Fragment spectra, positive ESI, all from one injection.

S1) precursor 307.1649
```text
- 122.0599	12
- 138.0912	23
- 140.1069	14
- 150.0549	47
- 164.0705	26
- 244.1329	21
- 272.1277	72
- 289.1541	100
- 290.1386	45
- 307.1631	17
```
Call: Composition C16H23N2O4+; not identified further. Eluted at 11.2 min.
Peak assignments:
  122.0599 C7H8NO+
  138.0912 C8H12NO+
  140.1069 C8H14NO+
  150.0549 C8H8NO2+
  164.0705 C9H10NO2+
  244.1329 C15H18NO2+ (CH5NO2 lost)
  272.1277 C16H18NO3+ (H2O + NH3 lost)
  289.1541 C16H21N2O3+ (H2O lost)
  290.1386 C16H20NO4+ (NH3 lost)
  307.1631 C16H23N2O4+ precursor

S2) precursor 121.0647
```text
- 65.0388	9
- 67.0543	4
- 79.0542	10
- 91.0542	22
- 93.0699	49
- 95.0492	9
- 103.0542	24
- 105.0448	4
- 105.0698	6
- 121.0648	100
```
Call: Composition C8H9O+; not identified further. Class: Benzene and substituted derivatives. Eluted at 10.9 min.
Peak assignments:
  65.0388 C5H5+ (C3H4O lost)
  67.0543 C5H7+ (C3H2O lost)
  79.0542 C6H7+ (C2H2O lost)
  91.0542 C7H7+ (CH2O lost)
  93.0699 C7H9+ (CO lost)
  95.0492 C6H7O+ (C2H2 lost)
  103.0542 C8H7+ (H2O lost)
  121.0648 C8H9O+ precursor

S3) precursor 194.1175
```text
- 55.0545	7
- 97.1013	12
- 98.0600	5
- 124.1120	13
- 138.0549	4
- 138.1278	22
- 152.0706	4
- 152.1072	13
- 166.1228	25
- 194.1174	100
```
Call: Composition C11H16NO2+; not identified further. Eluted at 11.1 min.
Peak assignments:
  55.0545 C4H7+
  97.1013 C7H13+ (C4H3NO2 lost)
  98.0600 C5H8NO+ (C6H8O lost)
  124.1120 C8H14N+ (C3H2O2 lost)
  138.0549 C7H8NO2+ (C4H8 lost)
  138.1278 C9H16N+ (C2O2 lost)
  152.0706 C8H10NO2+ (C3H6 lost)
  152.1072 C9H14NO+ (C2H2O lost)
  166.1228 C10H16NO+ (CO lost)
  194.1174 C11H16NO2+ precursor

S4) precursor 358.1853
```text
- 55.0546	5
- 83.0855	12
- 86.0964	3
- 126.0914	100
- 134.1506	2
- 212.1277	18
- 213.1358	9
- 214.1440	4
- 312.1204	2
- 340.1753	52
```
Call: Level 4: C17H28NO7+. Eluted at 10.9 min.
Peak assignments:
  55.0546 C4H7+
  83.0855 C6H11+
  126.0914 C7H12NO+
  212.1277 C11H18NO3+
  340.1753 C17H26NO6+ (H2O lost)

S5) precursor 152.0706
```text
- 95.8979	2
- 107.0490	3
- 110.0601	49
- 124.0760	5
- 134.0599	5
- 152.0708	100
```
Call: Composition C8H10NO2+; not identified further. Eluted at 11.2 min.
Peak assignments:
  107.0490 C7H7O+ (CH3NO lost)
  110.0601 C6H8NO+ (C2H2O lost)
  124.0760 C7H10NO+ (CO lost)
  134.0599 C8H8NO+ (H2O lost)
  152.0708 C8H10NO2+ precursor

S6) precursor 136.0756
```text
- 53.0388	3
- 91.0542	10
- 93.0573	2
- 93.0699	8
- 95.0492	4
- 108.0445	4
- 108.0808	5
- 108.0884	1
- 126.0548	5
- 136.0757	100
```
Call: Composition C8H10NO+; not identified further. Possibly formed in the source. Eluted at 11.0 min.
Peak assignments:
  53.0388 C4H5+ (C4H5NO lost)
  91.0542 C7H7+ (CH3NO lost)
  93.0699 C7H9+ (HNCO lost)
  95.0492 C6H7O+ (C2H3N lost)
  108.0445 C6H6NO+ (C2H4 lost)
  108.0808 C7H10N+ (CO lost)
  136.0757 C8H10NO+ precursor

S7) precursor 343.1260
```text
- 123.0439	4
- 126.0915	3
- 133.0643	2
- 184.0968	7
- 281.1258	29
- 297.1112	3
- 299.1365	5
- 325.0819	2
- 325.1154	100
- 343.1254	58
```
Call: Composition C16H20N2NaO5+; not identified further. Another ion of the same compound would help confirm this. Eluted at 10.7 min.
Peak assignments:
  184.0968 C9H14NO3+
  281.1258 C15H18N2NaO2+ (CH2O3 lost)
  299.1365 C15H20N2NaO3+ (CO2 lost)
  325.1154 C16H18N2NaO4+ (H2O lost)
  343.1254 C16H20N2NaO5+ precursor

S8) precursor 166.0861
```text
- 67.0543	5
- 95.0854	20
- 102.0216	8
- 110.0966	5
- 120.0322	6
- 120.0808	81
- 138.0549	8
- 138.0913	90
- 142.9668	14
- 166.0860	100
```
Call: Composition C9H12NO2+; not identified further. Eluted at 10.8 min.
Peak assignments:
  67.0543 C5H7+ (C4H5NO2 lost)
  95.0854 C7H11+ (C2HNO2 lost)
  110.0966 C7H12N+ (C2O2 lost)
  120.0808 C8H10N+ (CH2O2 lost)
  138.0549 C7H8NO2+ (C2H4 lost)
  138.0913 C8H12NO+ (CO lost)
  166.0860 C9H12NO2+ precursor

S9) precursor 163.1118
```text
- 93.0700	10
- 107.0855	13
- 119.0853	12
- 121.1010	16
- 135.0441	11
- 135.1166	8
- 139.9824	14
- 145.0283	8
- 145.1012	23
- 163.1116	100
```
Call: Composition C11H15O+; not identified further. Eluted at 11.0 min.
Peak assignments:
  93.0700 C7H9+ (C4H6O lost)
  107.0855 C8H11+ (C3H4O lost)
  119.0853 C9H11+ (C2H4O lost)
  121.1010 C9H13+ (C2H2O lost)
  135.1166 C10H15+ (CO lost)
  145.1012 C11H13+ (H2O lost)
  163.1116 C11H15O+ precursor

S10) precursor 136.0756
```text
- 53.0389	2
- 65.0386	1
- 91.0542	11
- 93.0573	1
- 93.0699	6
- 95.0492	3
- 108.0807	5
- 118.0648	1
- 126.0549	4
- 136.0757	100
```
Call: Composition C8H10NO+; not identified further. Eluted at 10.7 min.
Peak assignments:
  53.0389 C4H5+ (C4H5NO lost)
  65.0386 C5H5+ (C3H5NO lost)
  91.0542 C7H7+ (CH3NO lost)
  93.0699 C7H9+ (HNCO lost)
  95.0492 C6H7O+ (C2H3N lost)
  108.0807 C7H10N+ (CO lost)
  118.0648 C8H8N+ (H2O lost)
  136.0757 C8H10NO+ precursor

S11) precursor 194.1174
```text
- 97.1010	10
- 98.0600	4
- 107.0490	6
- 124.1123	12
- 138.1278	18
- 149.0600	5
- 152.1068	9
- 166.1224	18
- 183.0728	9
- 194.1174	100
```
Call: Composition C11H16NO2+; not identified further. Eluted at 10.7 min.
Peak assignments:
  97.1010 C7H13+ (C4H3NO2 lost)
  98.0600 C5H8NO+ (C6H8O lost)
  107.0490 C7H7O+ (C4H9NO lost)
  124.1123 C8H14N+ (C3H2O2 lost)
  138.1278 C9H16N+ (C2O2 lost)
  149.0600 C9H9O2+ (C2H7N lost)
  152.1068 C9H14NO+ (C2H2O lost)
  166.1224 C10H16NO+ (CO lost)
  194.1174 C11H16NO2+ precursor

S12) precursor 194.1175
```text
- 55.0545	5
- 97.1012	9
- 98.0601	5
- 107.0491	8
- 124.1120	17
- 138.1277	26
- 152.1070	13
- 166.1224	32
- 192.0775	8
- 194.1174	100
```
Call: Composition C11H16NO2+; not identified further. Eluted at 10.8 min.
Peak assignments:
  55.0545 C4H7+
  97.1012 C7H13+ (C4H3NO2 lost)
  98.0601 C5H8NO+ (C6H8O lost)
  107.0491 C7H7O+ (C4H9NO lost)
  124.1120 C8H14N+ (C3H2O2 lost)
  138.1277 C9H16N+ (C2O2 lost)
  152.1070 C9H14NO+ (C2H2O lost)
  166.1224 C10H16NO+ (CO lost)
  194.1174 C11H16NO2+ precursor

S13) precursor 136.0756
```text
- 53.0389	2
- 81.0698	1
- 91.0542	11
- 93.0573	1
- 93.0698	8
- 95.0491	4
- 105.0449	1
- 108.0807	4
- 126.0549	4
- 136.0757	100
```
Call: Composition C8H10NO+; not identified further. Eluted at 11.2 min.
Peak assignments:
  53.0389 C4H5+ (C4H5NO lost)
  81.0698 C6H9+ (C2HNO lost)
  91.0542 C7H7+ (CH3NO lost)
  93.0698 C7H9+ (HNCO lost)
  95.0491 C6H7O+ (C2H3N lost)
  108.0807 C7H10N+ (CO lost)
  136.0757 C8H10NO+ precursor

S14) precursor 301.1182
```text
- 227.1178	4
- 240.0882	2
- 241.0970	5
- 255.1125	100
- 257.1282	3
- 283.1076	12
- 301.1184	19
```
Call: Likely formula C16H16N2O4 ([M+H]+, ion C16H17N2O4+). Eluted at 11.0 min.
Peak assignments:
  227.1178 C14H15N2O+ (C2H2O3 lost)
  241.0970 C14H13N2O2+ (C2H4O2 lost)
  255.1125 C15H15N2O2+ (CH2O2 lost)
  283.1076 C16H15N2O3+ (H2O lost)
  301.1184 C16H17N2O4+ precursor
Candidates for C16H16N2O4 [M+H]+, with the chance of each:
  C=CC1=C(C)C(=CC2=C(C)C(=CCC(=O)O)C(=O)N2)NC1=O (in silico) 0.05
  C=CC1=C(C)C(=O)NC1=CC1=C(C)C(=CCC(=O)O)C(=O)N1 (in silico) 0.05
  other 0.90

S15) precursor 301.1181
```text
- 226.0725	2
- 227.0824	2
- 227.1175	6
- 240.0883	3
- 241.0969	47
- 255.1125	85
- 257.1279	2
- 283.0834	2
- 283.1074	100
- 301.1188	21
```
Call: Composition C16H17N2O4+; not identified further. Eluted at 10.7 min.
Peak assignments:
  227.1175 C14H15N2O+ (C2H2O3 lost)
  241.0969 C14H13N2O2+ (C2H4O2 lost)
  255.1125 C15H15N2O2+ (CH2O2 lost)
  283.1074 C16H15N2O3+ (H2O lost)
  301.1188 C16H17N2O4+ precursor

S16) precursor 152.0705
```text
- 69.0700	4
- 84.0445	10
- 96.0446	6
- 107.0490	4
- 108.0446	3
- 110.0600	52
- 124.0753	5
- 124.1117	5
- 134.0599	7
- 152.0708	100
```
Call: Composition C8H10NO2+; not identified further. Class: Phenols. Eluted at 10.9 min.
Peak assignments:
  69.0700 C5H9+ (C3HNO2 lost)
  84.0445 C4H6NO+ (C4H4O lost)
  96.0446 C5H6NO+ (C3H4O lost)
  107.0490 C7H7O+ (CH3NO lost)
  108.0446 C6H6NO+ (C2H4O lost)
  110.0600 C6H8NO+ (C2H2O lost)
  124.0753 C7H10NO+ (CO lost)
  134.0599 C8H8NO+ (H2O lost)
  152.0708 C8H10NO2+ precursor

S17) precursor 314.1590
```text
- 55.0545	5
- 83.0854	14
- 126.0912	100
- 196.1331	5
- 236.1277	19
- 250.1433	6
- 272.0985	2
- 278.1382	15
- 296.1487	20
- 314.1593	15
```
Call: Composition C15H24NO6+; not identified further. Eluted at 11.2 min.
Peak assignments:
  55.0545 C4H7+
  83.0854 C6H11+
  126.0912 C7H12NO+
  196.1331 C11H18NO2+
  236.1277 C13H18NO3+ (C2H6O3 lost)
  250.1433 C14H20NO3+ (CH2O2 + H2O lost)
  278.1382 C15H20NO4+ (2 H2O lost)
  296.1487 C15H22NO5+ (H2O lost)
  314.1593 C15H24NO6+ precursor

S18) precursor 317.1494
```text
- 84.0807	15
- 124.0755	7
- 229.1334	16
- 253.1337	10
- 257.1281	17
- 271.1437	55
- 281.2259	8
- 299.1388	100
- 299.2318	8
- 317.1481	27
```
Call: Likely formula C17H20N2O4 ([M+H]+, ion C17H21N2O4+). Eluted at 11.1 min.
Peak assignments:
  84.0807 C5H10N+
  124.0755 C7H10NO+
  229.1334 C14H17N2O+ (C3H4O3 lost)
  253.1337 C16H17N2O+ (CH2O2 + H2O lost)
  257.1281 C15H17N2O2+ (C2H4O2 lost)
  271.1437 C16H19N2O2+ (CH2O2 lost)
  299.1388 C17H19N2O3+ (H2O lost)
  317.1481 C17H21N2O4+ precursor

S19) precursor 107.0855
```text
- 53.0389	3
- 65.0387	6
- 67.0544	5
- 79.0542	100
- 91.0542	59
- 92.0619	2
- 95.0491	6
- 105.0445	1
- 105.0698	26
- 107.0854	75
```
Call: Composition C8H11+; not identified further. Eluted at 11.1 min.
Peak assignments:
  65.0387 C5H5+ (C3H6 lost)
  67.0544 C5H7+ (C3H4 lost)
  79.0542 C6H7+ (C2H4 lost)
  91.0542 C7H7+ (CH4 lost)
  107.0854 C8H11+ precursor

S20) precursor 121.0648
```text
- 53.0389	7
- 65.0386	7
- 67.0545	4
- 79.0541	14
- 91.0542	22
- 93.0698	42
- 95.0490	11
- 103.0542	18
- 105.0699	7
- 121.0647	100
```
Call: Composition C8H9O+; not identified further. Class: Benzene and substituted derivatives. Eluted at 10.6 min.
Peak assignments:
  53.0389 C4H5+ (C4H4O lost)
  65.0386 C5H5+ (C3H4O lost)
  67.0545 C5H7+ (C3H2O lost)
  79.0541 C6H7+ (C2H2O lost)
  91.0542 C7H7+ (CH2O lost)
  93.0698 C7H9+ (CO lost)
  95.0490 C6H7O+ (C2H2 lost)
  103.0542 C8H7+ (H2O lost)
  121.0647 C8H9O+ precursor

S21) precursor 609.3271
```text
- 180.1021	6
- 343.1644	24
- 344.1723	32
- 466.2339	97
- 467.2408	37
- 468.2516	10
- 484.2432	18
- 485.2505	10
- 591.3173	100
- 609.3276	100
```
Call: Likely formula C33H44N4O7 ([M+H]+, ion C33H45N4O7+). Class: Tetrapyrroles and derivatives. Eluted at 10.8 min.
Peak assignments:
  180.1021 C10H14NO2+
  343.1644 C19H23N2O4+
  344.1723 C19H24N2O4+•
  466.2339 C26H32N3O5+
  467.2408 C26H33N3O5+•
  468.2516 C31H34NO3+
  484.2432 C26H34N3O6+
  591.3173 C33H43N4O6+ (H2O lost)
  609.3276 C33H45N4O7+ precursor

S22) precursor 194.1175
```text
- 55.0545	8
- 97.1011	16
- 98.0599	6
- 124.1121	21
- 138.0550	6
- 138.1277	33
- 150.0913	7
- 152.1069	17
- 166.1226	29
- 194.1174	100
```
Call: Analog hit: a known compound | CC1(C)C2CCC1(C(=O)O)C(=O)C2 | [M+H-H2O]+ | delta +29.0265 | +CH3N. Ion formula C11H16NO2+. The link is tentative. Eluted at 10.9 min.
Peak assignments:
  55.0545 C4H7+
  97.1011 C7H13+ (C4H3NO2 lost)
  98.0599 C5H8NO+ (C6H8O lost)
  124.1121 C8H14N+ (C3H2O2 lost)
  138.0550 C7H8NO2+ (C4H8 lost)
  138.1277 C9H16N+ (C2O2 lost)
  150.0913 C9H12NO+ (C2H4O lost)
  152.1069 C9H14NO+ (C2H2O lost)
  166.1226 C10H16NO+ (CO lost)
  194.1174 C11H16NO2+ precursor

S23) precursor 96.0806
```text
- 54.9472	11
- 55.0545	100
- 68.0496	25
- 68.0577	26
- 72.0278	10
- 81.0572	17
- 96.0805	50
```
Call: Composition C6H10N+; not identified further. Eluted at 10.8 min.
Peak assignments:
  55.0545 C4H7+ (C2H3N lost)
  68.0496 C4H6N+ (C2H4 lost)
  96.0805 C6H10N+ precursor

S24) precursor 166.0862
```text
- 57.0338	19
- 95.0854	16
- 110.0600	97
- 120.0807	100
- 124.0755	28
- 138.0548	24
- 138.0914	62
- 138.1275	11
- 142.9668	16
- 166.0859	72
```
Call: Composition C9H12NO2+; not identified further. Eluted at 11.0 min.
Peak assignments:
  57.0338 C3H5O+
  95.0854 C7H11+ (C2HNO2 lost)
  110.0600 C6H8NO+ (C3H4O lost)
  120.0807 C8H10N+ (CH2O2 lost)
  124.0755 C7H10NO+ (C2H2O lost)
  138.0548 C7H8NO2+ (C2H4 lost)
  138.0914 C8H12NO+ (CO lost)
  166.0859 C9H12NO2+ precursor
Candidates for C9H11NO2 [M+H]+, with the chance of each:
  parapropamol, CCC(=O)Nc1ccc(O)cc1 0.17
  other 0.83

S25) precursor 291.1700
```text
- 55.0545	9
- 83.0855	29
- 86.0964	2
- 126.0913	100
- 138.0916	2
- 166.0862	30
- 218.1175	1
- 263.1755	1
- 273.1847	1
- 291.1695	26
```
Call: Best ion formula, uncertain: C16H23N2O3+. Eluted at 10.7 min.
Peak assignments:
  55.0545 C4H7+
  83.0855 C6H11+
  126.0913 C7H12NO+
  166.0862 C9H12NO2+
  291.1695 C16H23N2O3+ precursor

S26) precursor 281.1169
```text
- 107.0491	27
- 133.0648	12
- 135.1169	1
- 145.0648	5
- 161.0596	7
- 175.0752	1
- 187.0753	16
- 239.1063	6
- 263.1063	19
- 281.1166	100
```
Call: Composition C18H17O3+; not identified further. Eluted at 10.9 min.
Peak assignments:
  107.0491 C7H7O+
  133.0648 C9H9O+
  145.0648 C10H9O+
  161.0596 C10H9O2+
  175.0752 C11H11O2+
  187.0753 C12H11O2+ (C6H6O lost)
  239.1063 C16H15O2+ (C2H2O lost)
  263.1063 C18H15O2+ (H2O lost)
  281.1166 C18H17O3+ precursor

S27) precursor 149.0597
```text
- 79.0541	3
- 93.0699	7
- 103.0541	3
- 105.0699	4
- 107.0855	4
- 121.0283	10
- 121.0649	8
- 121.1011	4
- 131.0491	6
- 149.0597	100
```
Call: Composition C9H9O2+; not identified further. Eluted at 10.7 min.
Peak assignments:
  79.0541 C6H7+ (C3H2O2 lost)
  93.0699 C7H9+ (C2O2 lost)
  103.0541 C8H7+ (CH2O2 lost)
  105.0699 C8H9+ (CO2 lost)
  121.0283 C7H5O2+ (C2H4 lost)
  121.0649 C8H9O+ (CO lost)
  131.0491 C9H7O+ (H2O lost)
  149.0597 C9H9O2+ precursor

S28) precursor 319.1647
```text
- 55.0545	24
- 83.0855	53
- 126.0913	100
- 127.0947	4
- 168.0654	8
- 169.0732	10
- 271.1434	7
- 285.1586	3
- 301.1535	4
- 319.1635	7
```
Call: Likely formula C17H22N2O4 ([M+H]+, ion C17H23N2O4+). Eluted at 10.8 min.
Peak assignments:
  55.0545 C4H7+
  83.0855 C6H11+
  126.0913 C7H12NO+
  168.0654 C8H10NO3+
  169.0732 C8H11NO3+•
  271.1434 C16H19N2O2+ (CH4O2 lost)
  319.1635 C17H23N2O4+ precursor
Candidates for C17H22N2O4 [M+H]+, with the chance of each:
  ethyl 4-[[2-(azepan-1-yl)-2-oxoacetyl]amino]benzoate, CCOC(=O)c1ccc(NC(=O)C(=O)N2CCCCCC2)cc1 0.06
  CCOC(=O)c1ccc(NC(=O)C(=O)N2CCCCC2C)cc1 0.05
  other 0.89

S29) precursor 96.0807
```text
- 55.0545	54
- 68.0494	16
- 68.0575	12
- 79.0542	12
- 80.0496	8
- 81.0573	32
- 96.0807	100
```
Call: Composition C6H10N+; not identified further. Eluted at 11.2 min.
Peak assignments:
  55.0545 C4H7+ (C2H3N lost)
  68.0494 C4H6N+ (C2H4 lost)
  79.0542 C6H7+ (NH3 lost)
  80.0496 C5H6N+ (CH4 lost)
  96.0807 C6H10N+ precursor

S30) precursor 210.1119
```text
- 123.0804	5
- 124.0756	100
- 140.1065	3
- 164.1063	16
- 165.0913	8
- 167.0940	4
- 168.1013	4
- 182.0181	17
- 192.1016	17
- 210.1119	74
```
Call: Likely formula C11H15NO3 ([M+H]+, ion C11H16NO3+). Eluted at 11.2 min.
Peak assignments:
  123.0804 C8H11O+ (C3H5NO2 lost)
  124.0756 C7H10NO+ (C4H6O2 lost)
  164.1063 C10H14NO+ (CH2O2 lost)
  165.0913 C10H13O2+ (CH3NO lost)
  168.1013 C9H14NO2+ (C2H2O lost)
  192.1016 C11H14NO2+ (H2O lost)
  210.1119 C11H16NO3+ precursor

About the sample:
Organism or sample type: Homo sapiens
Sample metadata: extract: wet; treatment: omnivore diet; method: LC-MS/MS positive, data-dependent MS2 setting IE1; material: stool
Title: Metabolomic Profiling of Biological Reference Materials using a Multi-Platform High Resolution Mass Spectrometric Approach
Tags: Metabolomics, Biofluid
